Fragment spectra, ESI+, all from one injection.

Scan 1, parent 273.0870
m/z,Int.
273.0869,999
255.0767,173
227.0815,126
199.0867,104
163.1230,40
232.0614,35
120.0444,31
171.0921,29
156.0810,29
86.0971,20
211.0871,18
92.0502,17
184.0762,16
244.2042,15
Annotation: C14H13N2O4+; most likely C14H12N2O4 as [M+H]+. No structure assigned. Confidence 0.89. RT = 556 s.
Fragment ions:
- m/z 92.0502 C6H6N+
- m/z 120.0444 C7H6NO+
- m/z 156.0810 C11H10N+
- m/z 171.0921 C11H11N2+
- m/z 184.0762 C12H10NO+ (loss of C2H3NO3)
- m/z 199.0867 C12H11N2O+ (loss of C2H2O3)
- m/z 211.0871 C13H11N2O+ (loss of CH2O3)
- m/z 227.0815 C13H11N2O2+ (loss of CH2O2)
- m/z 232.0614 C12H10NO4+ (loss of C2H3N)
- m/z 255.0767 C14H11N2O3+ (loss of H2O)
- m/z 273.0869 C14H13N2O4+ precursor

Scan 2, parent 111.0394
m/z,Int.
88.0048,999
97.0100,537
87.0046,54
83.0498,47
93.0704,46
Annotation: No annotation. RT = 566 s

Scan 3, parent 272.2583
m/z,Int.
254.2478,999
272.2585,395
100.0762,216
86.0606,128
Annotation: C16H34NO2+; most likely C16H33NO2 as [M+H]+. No structure assigned. Confidence 0.80. RT = 571 s.
Structure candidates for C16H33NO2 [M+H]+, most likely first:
- CCCCCCCCCCCCN1CCOC(O)C1 (in silico) 0.11
- not listed 0.89
Fragment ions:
- m/z 86.0606 C4H8NO+
- m/z 100.0762 C5H10NO+
- m/z 254.2478 C16H32NO+ (loss of H2O)
- m/z 272.2585 C16H34NO2+ precursor

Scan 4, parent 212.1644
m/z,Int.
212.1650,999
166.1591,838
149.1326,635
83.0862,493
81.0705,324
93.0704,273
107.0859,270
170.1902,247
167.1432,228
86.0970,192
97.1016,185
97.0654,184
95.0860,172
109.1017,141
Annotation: Ion formula C12H22NO2+; adduct and structure open. Confidence 1.00. RT = 578 s.
Fragment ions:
- m/z 81.0705 C6H9+
- m/z 83.0862 C6H11+
- m/z 86.0970 C5H12N+
- m/z 93.0704 C7H9+
- m/z 95.0860 C7H11+
- m/z 97.0654 C6H9O+
- m/z 97.1016 C7H13+
- m/z 107.0859 C8H11+
- m/z 109.1017 C8H13+
- m/z 149.1326 C11H17+ (loss of CH5NO2)
- m/z 166.1591 C11H20N+ (loss of CH2O2)
- m/z 167.1432 C11H19O+ (loss of CH3NO)
- m/z 212.1650 C12H22NO2+ precursor

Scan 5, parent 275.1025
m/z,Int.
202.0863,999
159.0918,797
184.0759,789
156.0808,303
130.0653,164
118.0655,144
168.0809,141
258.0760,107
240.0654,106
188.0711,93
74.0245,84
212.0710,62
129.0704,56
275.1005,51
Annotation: Formula only (level 4): C14H14N2O4, [M+H]+. RT = 580 s.
Fragment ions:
- m/z 74.0245 C2H4NO2+
- m/z 118.0655 C8H8N+
- m/z 129.0704 C10H9+
- m/z 130.0653 C9H8N+
- m/z 156.0808 C11H10N+
- m/z 159.0918 C10H11N2+
- m/z 168.0809 C12H10N+
- m/z 184.0759 C12H10NO+ (loss of C2H5NO3)
- m/z 188.0711 C11H10NO2+ (loss of C3H5NO2)
- m/z 202.0863 C12H12NO2+ (loss of C2H3NO2)
- m/z 212.0710 C13H10NO2+ (loss of CH5NO2)
- m/z 240.0654 C14H10NO3+ (loss of H2O + NH3)
- m/z 258.0760 C14H12NO4+ (loss of NH3)
- m/z 275.1005 C14H15N2O4+ precursor

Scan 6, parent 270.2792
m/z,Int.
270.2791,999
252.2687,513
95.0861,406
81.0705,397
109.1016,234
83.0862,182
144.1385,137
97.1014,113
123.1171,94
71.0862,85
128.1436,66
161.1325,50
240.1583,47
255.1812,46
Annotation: C17H36NO+; most likely C17H35NO as [M+H]+. No structure assigned. Confidence 0.93. RT = 580 s.
Fragment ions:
- m/z 71.0862 C5H11+
- m/z 81.0705 C6H9+
- m/z 83.0862 C6H11+
- m/z 95.0861 C7H11+
- m/z 97.1014 C7H13+
- m/z 109.1016 C8H13+
- m/z 123.1171 C9H15+
- m/z 128.1436 C8H18N+
- m/z 144.1385 C8H18NO+
- m/z 252.2687 C17H34N+ (loss of H2O)
- m/z 270.2791 C17H36NO+ precursor

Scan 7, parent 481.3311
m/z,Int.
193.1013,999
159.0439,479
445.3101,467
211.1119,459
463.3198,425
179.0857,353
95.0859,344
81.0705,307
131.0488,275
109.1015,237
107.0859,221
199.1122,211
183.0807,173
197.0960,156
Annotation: Ion formula C31H45O4+; adduct and structure open. Confidence 0.99. RT = 592 s.
Fragment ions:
- m/z 81.0705 C6H9+
- m/z 95.0859 C7H11+
- m/z 107.0859 C8H11+
- m/z 109.1015 C8H13+
- m/z 131.0488 C9H7O+
- m/z 159.0439 C10H7O2+
- m/z 179.0857 C14H11+
- m/z 183.0807 C13H11O+
- m/z 193.1013 C15H13+
- m/z 197.0960 C14H13O+
- m/z 199.1122 C14H15O+
- m/z 211.1119 C15H15O+
- m/z 445.3101 C31H41O2+ (loss of 2 H2O)

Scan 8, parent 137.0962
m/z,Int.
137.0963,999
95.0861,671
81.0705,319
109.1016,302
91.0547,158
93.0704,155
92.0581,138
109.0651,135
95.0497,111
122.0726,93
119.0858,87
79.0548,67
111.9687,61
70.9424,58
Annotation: Ion formula C9H13O+; adduct and structure open. Confidence 1.00. RT = 593 s.
Fragment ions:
- m/z 79.0548 C6H7+ (loss of C3H6O)
- m/z 81.0705 C6H9+ (loss of C3H4O)
- m/z 91.0547 C7H7+ (loss of C2H6O)
- m/z 93.0704 C7H9+ (loss of C2H4O)
- m/z 95.0497 C6H7O+ (loss of C3H6)
- m/z 95.0861 C7H11+ (loss of C2H2O)
- m/z 109.0651 C7H9O+ (loss of C2H4)
- m/z 109.1016 C8H13+ (loss of CO)
- m/z 119.0858 C9H11+ (loss of H2O)
- m/z 122.0726 C8H10O+•
- m/z 137.0963 C9H13O+ precursor

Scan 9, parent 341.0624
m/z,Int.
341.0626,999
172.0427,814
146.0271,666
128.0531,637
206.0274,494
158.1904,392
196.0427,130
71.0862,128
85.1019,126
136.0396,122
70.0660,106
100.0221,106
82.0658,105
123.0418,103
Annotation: C14H17N2O4S2+; most likely C14H16N2O4S2 as [M+H]+. No structure assigned. Confidence 0.95. RT = 602 s.
Fragment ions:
- m/z 70.0660 C4H8N+
- m/z 71.0862 C5H11+
- m/z 82.0658 C5H8N+
- m/z 85.1019 C6H13+
- m/z 100.0221 C4H6NS+
- m/z 128.0531 C6H10NS+
- m/z 136.0396 C7H6NO2+
- m/z 146.0271 C5H8NO2S+
- m/z 172.0427 C7H10NO2S+
- m/z 196.0427 C9H10NO2S+
- m/z 206.0274 C10H8NO2S+
- m/z 341.0626 C14H17N2O4S2+ precursor

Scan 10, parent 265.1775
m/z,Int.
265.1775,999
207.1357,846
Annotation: Ion formula C14H26NaO3+; adduct and structure open. Confidence 0.95. RT = 604 s.
Fragment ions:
- m/z 207.1357 C11H20NaO2+ (loss of C3H6O)
- m/z 265.1775 C14H26NaO3+ precursor

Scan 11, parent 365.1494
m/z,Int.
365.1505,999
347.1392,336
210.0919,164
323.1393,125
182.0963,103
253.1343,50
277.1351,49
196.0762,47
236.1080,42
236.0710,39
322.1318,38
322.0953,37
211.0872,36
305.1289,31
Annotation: C21H21N2O4+; most likely C21H20N2O4 as [M+H]+. No structure assigned. Confidence 0.86. RT = 613 s.
Fragment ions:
- m/z 182.0963 C13H12N+
- m/z 196.0762 C13H10NO+
- m/z 210.0919 C14H12NO+
- m/z 211.0872 C13H11N2O+
- m/z 236.0710 C15H10NO2+
- m/z 236.1080 C16H14NO+
- m/z 253.1343 C16H17N2O+
- m/z 277.1351 C18H17N2O+ (loss of C3H4O3)
- m/z 305.1289 C19H17N2O2+ (loss of C2H4O2)
- m/z 322.0953 C18H14N2O4+•
- m/z 322.1318 C19H18N2O3+•
- m/z 323.1393 C19H19N2O3+ (loss of C2H2O)
- m/z 347.1392 C21H19N2O3+ (loss of H2O)
- m/z 365.1505 C21H21N2O4+ precursor

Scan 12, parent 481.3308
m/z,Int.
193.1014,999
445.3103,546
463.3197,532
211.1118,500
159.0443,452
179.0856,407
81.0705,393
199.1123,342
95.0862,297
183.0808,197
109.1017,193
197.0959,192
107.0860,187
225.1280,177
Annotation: Ion formula C31H45O4+; adduct and structure open. Confidence 0.99. RT = 616 s.
Fragment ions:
- m/z 81.0705 C6H9+
- m/z 95.0862 C7H11+
- m/z 107.0860 C8H11+
- m/z 109.1017 C8H13+
- m/z 159.0443 C10H7O2+
- m/z 179.0856 C14H11+
- m/z 183.0808 C13H11O+
- m/z 193.1014 C15H13+
- m/z 197.0959 C14H13O+
- m/z 199.1123 C14H15O+
- m/z 211.1118 C15H15O+
- m/z 225.1280 C16H17O+
- m/z 445.3103 C31H41O2+ (loss of 2 H2O)

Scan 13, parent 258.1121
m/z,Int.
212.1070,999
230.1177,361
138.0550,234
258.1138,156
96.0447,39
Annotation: C15H16NO3+; most likely C15H15NO3 as [M+H]+. No structure assigned. Confidence 0.94. RT = 621 s.
Structure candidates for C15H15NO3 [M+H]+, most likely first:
- CC1(C)CCn2cc(C(=O)C(=O)O)c3cccc1c32 0.06
- CC(C)=CCc1ccc2c(C(=O)C(=O)O)c[nH]c2c1 (in silico) 0.06
- CC1(C)CCc2cccc3c(C(=O)C(=O)O)cn1c23 0.04
- not listed 0.84
Fragment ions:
- m/z 138.0550 C7H8NO2+
- m/z 212.1070 C14H14NO+ (loss of CH2O2)
- m/z 230.1177 C14H16NO2+ (loss of CO)
- m/z 258.1138 C15H16NO3+ precursor

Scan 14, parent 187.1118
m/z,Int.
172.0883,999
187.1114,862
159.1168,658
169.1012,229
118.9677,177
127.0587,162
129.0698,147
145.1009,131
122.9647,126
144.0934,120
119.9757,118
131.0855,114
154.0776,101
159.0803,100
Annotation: Ion formula C13H15O+; adduct and structure open. Confidence 0.98. RT = 624 s.
Fragment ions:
- m/z 129.0698 C10H9+ (loss of C3H6O)
- m/z 131.0855 C10H11+ (loss of C3H4O)
- m/z 144.0934 C11H12+•
- m/z 145.1009 C11H13+ (loss of C2H2O)
- m/z 154.0776 C12H10+•
- m/z 159.0803 C11H11O+ (loss of C2H4)
- m/z 159.1168 C12H15+ (loss of CO)
- m/z 169.1012 C13H13+ (loss of H2O)
- m/z 172.0883 C12H12O+•
- m/z 187.1114 C13H15O+ precursor

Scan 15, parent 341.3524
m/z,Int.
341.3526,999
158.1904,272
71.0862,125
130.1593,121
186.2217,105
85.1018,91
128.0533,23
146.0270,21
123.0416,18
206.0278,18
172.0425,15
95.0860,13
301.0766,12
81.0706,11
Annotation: C21H45N2O+; most likely C21H44N2O as [M+H]+. No structure assigned. Confidence 0.94. RT = 629 s.
Fragment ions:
- m/z 71.0862 C5H11+
- m/z 85.1018 C6H13+
- m/z 95.0860 C7H11+
- m/z 130.1593 C8H20N+
- m/z 158.1904 C10H24N+
- m/z 186.2217 C12H28N+
- m/z 341.3526 C21H45N2O+ precursor

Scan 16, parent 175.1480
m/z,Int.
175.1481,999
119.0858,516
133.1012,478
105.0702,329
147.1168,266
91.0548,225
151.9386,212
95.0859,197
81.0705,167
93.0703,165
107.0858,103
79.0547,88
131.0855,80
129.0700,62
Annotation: Ion formula C13H19+; adduct and structure open. Confidence 1.00. RT = 633 s.
Fragment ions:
- m/z 79.0547 C6H7+ (loss of C7H12)
- m/z 81.0705 C6H9+ (loss of C7H10)
- m/z 91.0548 C7H7+ (loss of C6H12)
- m/z 93.0703 C7H9+ (loss of C6H10)
- m/z 95.0859 C7H11+ (loss of C6H8)
- m/z 105.0702 C8H9+ (loss of C5H10)
- m/z 107.0858 C8H11+ (loss of C5H8)
- m/z 119.0858 C9H11+ (loss of C4H8)
- m/z 131.0855 C10H11+ (loss of C3H8)
- m/z 133.1012 C10H13+ (loss of C3H6)
- m/z 147.1168 C11H15+ (loss of C2H4)
- m/z 175.1481 C13H19+ precursor

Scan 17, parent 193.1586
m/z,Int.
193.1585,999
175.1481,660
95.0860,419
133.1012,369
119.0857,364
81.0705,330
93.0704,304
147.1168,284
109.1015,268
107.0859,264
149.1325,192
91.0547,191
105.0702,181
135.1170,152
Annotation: Ion formula C13H21O+; adduct and structure open. Confidence 1.00. RT = 634 s.
Fragment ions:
- m/z 81.0705 C6H9+
- m/z 91.0547 C7H7+
- m/z 93.0704 C7H9+
- m/z 95.0860 C7H11+ (loss of C6H10O)
- m/z 105.0702 C8H9+ (loss of C5H12O)
- m/z 107.0859 C8H11+ (loss of C5H10O)
- m/z 109.1015 C8H13+ (loss of C5H8O)
- m/z 119.0857 C9H11+ (loss of C4H10O)
- m/z 133.1012 C10H13+ (loss of C3H8O)
- m/z 135.1170 C10H15+ (loss of C3H6O)
- m/z 147.1168 C11H15+ (loss of C2H6O)
- m/z 149.1325 C11H17+ (loss of C2H4O)
- m/z 175.1481 C13H19+ (loss of H2O)
- m/z 193.1585 C13H21O+ precursor

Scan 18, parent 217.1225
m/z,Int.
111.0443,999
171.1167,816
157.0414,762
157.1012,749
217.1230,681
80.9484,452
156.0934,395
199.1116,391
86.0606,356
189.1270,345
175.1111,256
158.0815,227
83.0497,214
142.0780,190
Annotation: Ion formula C14H17O2+; adduct and structure open. Confidence 0.98. RT = 652 s.
Structure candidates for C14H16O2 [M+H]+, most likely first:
- Acylfulvene, CC1=CC2=C(C)C3(CC3)C(C)(O)C(=O)C2=C1 0.21
- Tsugicoline I, Cc1c2c(cc3c1C(=O)OC3)CC(C)(C)C2 0.05
- not listed 0.74
Fragment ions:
- m/z 83.0497 C5H7O+
- m/z 111.0443 C6H7O2+
- m/z 142.0780 C11H10+•
- m/z 156.0934 C12H12+•
- m/z 157.1012 C12H13+ (loss of C2H4O2)
- m/z 171.1167 C13H15+ (loss of CH2O2)
- m/z 189.1270 C13H17O+ (loss of CO)
- m/z 199.1116 C14H15O+ (loss of H2O)
- m/z 217.1230 C14H17O2+ precursor

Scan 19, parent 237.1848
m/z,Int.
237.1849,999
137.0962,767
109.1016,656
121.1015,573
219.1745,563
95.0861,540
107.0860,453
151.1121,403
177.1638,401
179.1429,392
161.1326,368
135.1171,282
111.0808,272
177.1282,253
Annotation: Ion formula C15H25O2+; adduct and structure open. Confidence 1.00. RT = 658 s.
Fragment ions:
- m/z 95.0861 C7H11+
- m/z 107.0860 C8H11+
- m/z 109.1016 C8H13+
- m/z 111.0808 C7H11O+
- m/z 121.1015 C9H13+
- m/z 135.1171 C10H15+
- m/z 137.0962 C9H13O+
- m/z 151.1121 C10H15O+ (loss of C5H10O)
- m/z 161.1326 C12H17+ (loss of C3H8O2)
- m/z 177.1282 C12H17O+ (loss of C3H8O)
- m/z 177.1638 C13H21+ (loss of C2H4O2)
- m/z 179.1429 C12H19O+ (loss of C3H6O)
- m/z 219.1745 C15H23O+ (loss of H2O)
- m/z 237.1849 C15H25O2+ precursor

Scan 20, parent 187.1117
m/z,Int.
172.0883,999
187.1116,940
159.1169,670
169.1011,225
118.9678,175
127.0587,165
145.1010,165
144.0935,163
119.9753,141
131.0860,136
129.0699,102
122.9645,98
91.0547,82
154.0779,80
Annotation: Ion formula C13H15O+; adduct and structure open. Confidence 0.98. RT = 659 s.
Fragment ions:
- m/z 91.0547 C7H7+ (loss of C6H8O)
- m/z 129.0699 C10H9+ (loss of C3H6O)
- m/z 131.0860 C10H11+ (loss of C3H4O)
- m/z 144.0935 C11H12+•
- m/z 145.1010 C11H13+ (loss of C2H2O)
- m/z 159.1169 C12H15+ (loss of CO)
- m/z 169.1011 C13H13+ (loss of H2O)
- m/z 172.0883 C12H12O+•
- m/z 187.1116 C13H15O+ precursor

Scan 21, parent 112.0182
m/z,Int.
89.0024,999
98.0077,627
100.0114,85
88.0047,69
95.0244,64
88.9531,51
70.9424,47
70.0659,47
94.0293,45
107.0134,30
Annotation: Unassigned. RT = 671 s

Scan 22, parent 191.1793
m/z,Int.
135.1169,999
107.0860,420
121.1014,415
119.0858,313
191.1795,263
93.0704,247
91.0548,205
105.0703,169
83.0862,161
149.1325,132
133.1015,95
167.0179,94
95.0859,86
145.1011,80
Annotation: Ion formula C14H23+; adduct and structure open. Confidence 1.00. RT = 676 s.
Fragment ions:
- m/z 83.0862 C6H11+
- m/z 91.0548 C7H7+
- m/z 93.0704 C7H9+ (loss of C7H14)
- m/z 95.0859 C7H11+ (loss of C7H12)
- m/z 105.0703 C8H9+ (loss of C6H14)
- m/z 107.0860 C8H11+ (loss of C6H12)
- m/z 119.0858 C9H11+ (loss of C5H12)
- m/z 121.1014 C9H13+ (loss of C5H10)
- m/z 133.1015 C10H13+ (loss of C4H10)
- m/z 135.1169 C10H15+ (loss of C4H8)
- m/z 149.1325 C11H17+ (loss of C3H6)
- m/z 191.1795 C14H23+ precursor

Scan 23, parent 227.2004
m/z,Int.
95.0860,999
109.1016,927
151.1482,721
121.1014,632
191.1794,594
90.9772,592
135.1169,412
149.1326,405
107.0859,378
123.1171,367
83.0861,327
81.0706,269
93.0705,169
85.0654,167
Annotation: Ion formula C14H27O2+; adduct and structure open. Confidence 1.00. RT = 684 s.
Fragment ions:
- m/z 81.0706 C6H9+
- m/z 83.0861 C6H11+
- m/z 85.0654 C5H9O+
- m/z 93.0705 C7H9+
- m/z 95.0860 C7H11+
- m/z 107.0859 C8H11+
- m/z 109.1016 C8H13+
- m/z 121.1014 C9H13+
- m/z 123.1171 C9H15+
- m/z 149.1326 C11H17+ (loss of C3H10O2)
- m/z 151.1482 C11H19+ (loss of C3H8O2)
- m/z 191.1794 C14H23+ (loss of 2 H2O)

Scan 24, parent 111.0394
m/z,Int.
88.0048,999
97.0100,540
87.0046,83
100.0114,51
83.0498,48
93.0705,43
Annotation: Unknown. RT = 686 s

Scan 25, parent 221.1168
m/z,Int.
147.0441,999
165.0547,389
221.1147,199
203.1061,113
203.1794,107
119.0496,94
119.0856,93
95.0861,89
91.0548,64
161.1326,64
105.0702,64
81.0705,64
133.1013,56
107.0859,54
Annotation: Ion formula C13H17O3+; adduct and structure open. Confidence 1.00. RT = 709 s.
Fragment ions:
- m/z 81.0705 C6H9+
- m/z 91.0548 C7H7+
- m/z 95.0861 C7H11+
- m/z 105.0702 C8H9+
- m/z 107.0859 C8H11+
- m/z 119.0496 C8H7O+
- m/z 119.0856 C9H11+
- m/z 133.1013 C10H13+ (loss of C3H4O3)
- m/z 147.0441 C9H7O2+ (loss of C4H10O)
- m/z 165.0547 C9H9O3+ (loss of C4H8)

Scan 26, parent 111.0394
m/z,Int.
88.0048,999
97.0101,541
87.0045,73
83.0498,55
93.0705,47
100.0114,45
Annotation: Unassigned. RT = 710 s

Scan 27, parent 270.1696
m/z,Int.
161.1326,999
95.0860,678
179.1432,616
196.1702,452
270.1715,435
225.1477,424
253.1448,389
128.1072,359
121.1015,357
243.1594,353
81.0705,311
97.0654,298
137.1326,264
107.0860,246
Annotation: Ion formula C14H24NO4+; adduct and structure open. Confidence 1.00. RT = 717 s.
Fragment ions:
- m/z 81.0705 C6H9+
- m/z 95.0860 C7H11+
- m/z 97.0654 C6H9O+
- m/z 107.0860 C8H11+
- m/z 121.1015 C9H13+
- m/z 137.1326 C10H17+
- m/z 161.1326 C12H17+
- m/z 179.1432 C12H19O+ (loss of C2H5NO3)
- m/z 196.1702 C12H22NO+ (loss of C2H2O3)
- m/z 243.1594 C13H23O4+ (loss of HCN)
- m/z 253.1448 C14H21O4+ (loss of NH3)
- m/z 270.1715 C14H24NO4+ precursor

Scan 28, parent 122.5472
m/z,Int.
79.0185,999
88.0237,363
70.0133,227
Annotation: Unknown. RT = 718 s

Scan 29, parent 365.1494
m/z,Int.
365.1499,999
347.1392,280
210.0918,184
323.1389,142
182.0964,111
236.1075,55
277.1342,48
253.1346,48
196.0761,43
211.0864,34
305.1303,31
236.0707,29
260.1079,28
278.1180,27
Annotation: C21H21N2O4+; most likely C21H20N2O4 as [M+H]+. No structure assigned. Confidence 0.88. RT = 727 s.
Fragment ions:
- m/z 182.0964 C13H12N+
- m/z 196.0761 C13H10NO+
- m/z 210.0918 C14H12NO+
- m/z 211.0864 C13H11N2O+
- m/z 236.0707 C15H10NO2+
- m/z 236.1075 C16H14NO+
- m/z 253.1346 C16H17N2O+
- m/z 260.1079 C18H14NO+
- m/z 277.1342 C18H17N2O+ (loss of C3H4O3)
- m/z 278.1180 C18H16NO2+ (loss of C3H5NO2)
- m/z 323.1389 C19H19N2O3+ (loss of C2H2O)
- m/z 347.1392 C21H19N2O3+ (loss of H2O)
- m/z 365.1499 C21H21N2O4+ precursor

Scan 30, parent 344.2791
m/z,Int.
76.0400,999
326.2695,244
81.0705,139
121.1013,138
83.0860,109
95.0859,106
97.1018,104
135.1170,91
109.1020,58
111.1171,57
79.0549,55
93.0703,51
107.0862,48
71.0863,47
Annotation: Ion formula C19H38NO4+; adduct and structure open. Class: Carboxylic acids and derivatives. Confidence 1.00. RT = 729 s.
Fragment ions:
- m/z 71.0863 C5H11+
- m/z 76.0400 C2H6NO2+
- m/z 79.0549 C6H7+
- m/z 81.0705 C6H9+
- m/z 83.0860 C6H11+
- m/z 93.0703 C7H9+
- m/z 95.0859 C7H11+
- m/z 97.1018 C7H13+
- m/z 107.0862 C8H11+
- m/z 109.1020 C8H13+
- m/z 111.1171 C8H15+
- m/z 121.1013 C9H13+
- m/z 135.1170 C10H15+
- m/z 326.2695 C19H36NO3+ (loss of H2O)

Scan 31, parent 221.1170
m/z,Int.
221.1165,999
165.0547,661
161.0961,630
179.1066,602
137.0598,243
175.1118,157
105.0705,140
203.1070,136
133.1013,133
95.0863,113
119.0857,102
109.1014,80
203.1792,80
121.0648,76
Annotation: C13H17O3+; most likely C13H16O3 as [M+H]+. No structure assigned. Confidence 0.79. RT = 734 s.
Structure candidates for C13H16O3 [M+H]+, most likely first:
- CC(=O)C=CC12OC1(C)C=CC(=O)C2(C)C 0.29
- 7-tert-butyl-1-oxaspiro[4.5]deca-6,9-diene-2,8-dione, CC(C)(C)C1=CC2(C=CC1=O)CCC(=O)O2 0.05
- not listed 0.66
Fragment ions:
- m/z 95.0863 C7H11+
- m/z 105.0705 C8H9+
- m/z 109.1014 C8H13+
- m/z 119.0857 C9H11+
- m/z 121.0648 C8H9O+
- m/z 133.1013 C10H13+ (loss of C3H4O3)
- m/z 137.0598 C8H9O2+ (loss of C5H8O)
- m/z 161.0961 C11H13O+ (loss of C2H4O2)
- m/z 165.0547 C9H9O3+ (loss of C4H8)
- m/z 175.1118 C12H15O+ (loss of CH2O2)
- m/z 179.1066 C11H15O2+ (loss of C2H2O)
- m/z 203.1070 C13H15O2+ (loss of H2O)
- m/z 221.1165 C13H17O3+ precursor

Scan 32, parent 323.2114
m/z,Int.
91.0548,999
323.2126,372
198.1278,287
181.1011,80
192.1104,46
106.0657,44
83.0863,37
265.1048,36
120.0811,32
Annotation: C21H27N2O+; most likely C21H26N2O as [M+H]+. No structure assigned. Confidence 0.97. RT = 736 s.
Structure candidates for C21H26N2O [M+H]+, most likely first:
- 3-Cyclohexyl-1,1-dibenzylurea, O=C(NC1CCCCC1)N(Cc1ccccc1)Cc1ccccc1 0.19
- not listed 0.81
Fragment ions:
- m/z 91.0548 C7H7+
- m/z 106.0657 C7H8N+
- m/z 181.1011 C14H13+
- m/z 198.1278 C14H16N+
- m/z 323.2126 C21H27N2O+ precursor

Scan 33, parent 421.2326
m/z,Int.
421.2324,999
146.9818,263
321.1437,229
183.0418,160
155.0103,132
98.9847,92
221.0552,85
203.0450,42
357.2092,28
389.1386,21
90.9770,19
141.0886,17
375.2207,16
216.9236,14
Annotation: Formula C18H39O7P, ion [M+Na]+. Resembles Tri(butoxyethyl)phosphate (CCCCOCCOP(=O)(OCCOCCCC)OCCOCCCC) but not peak for peak; possibly an isomer. RT = 739 s.
Fragment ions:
- m/z 141.0886 C6H14NaO2+
- m/z 146.9818 C2H5NaO4P+
- m/z 203.0450 C6H13NaO4P+
- m/z 221.0552 C6H15NaO5P+
- m/z 321.1437 C12H27NaO6P+
- m/z 421.2324 C18H39NaO7P+ precursor

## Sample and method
Instrument: Q Exactive
Run type: blank
Project: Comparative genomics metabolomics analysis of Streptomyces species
